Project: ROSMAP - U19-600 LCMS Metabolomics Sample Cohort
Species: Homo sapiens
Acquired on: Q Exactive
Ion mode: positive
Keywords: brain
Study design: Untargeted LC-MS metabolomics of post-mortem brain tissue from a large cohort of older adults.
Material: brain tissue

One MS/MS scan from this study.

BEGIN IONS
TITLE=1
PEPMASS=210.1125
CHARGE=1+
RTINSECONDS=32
59.0361 3
61.0205 3
62.0680 4
70.0659 11 C4H8N+
72.0815 100 C4H10N+
73.0848 4
89.0602 38
105.0338 21 C7H5O+
129.0184 11
133.0861 11
139.0024 4
140.0715 4
149.0597 42 C9H9O2+
170.9139 9
187.9168 11
193.9300 19
195.1228 15
195.1315 4
210.1123 61 C11H16NO3+ precursor
END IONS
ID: Likely formula C11H15NO3 ([M+H]+, ion C11H16NO3+).
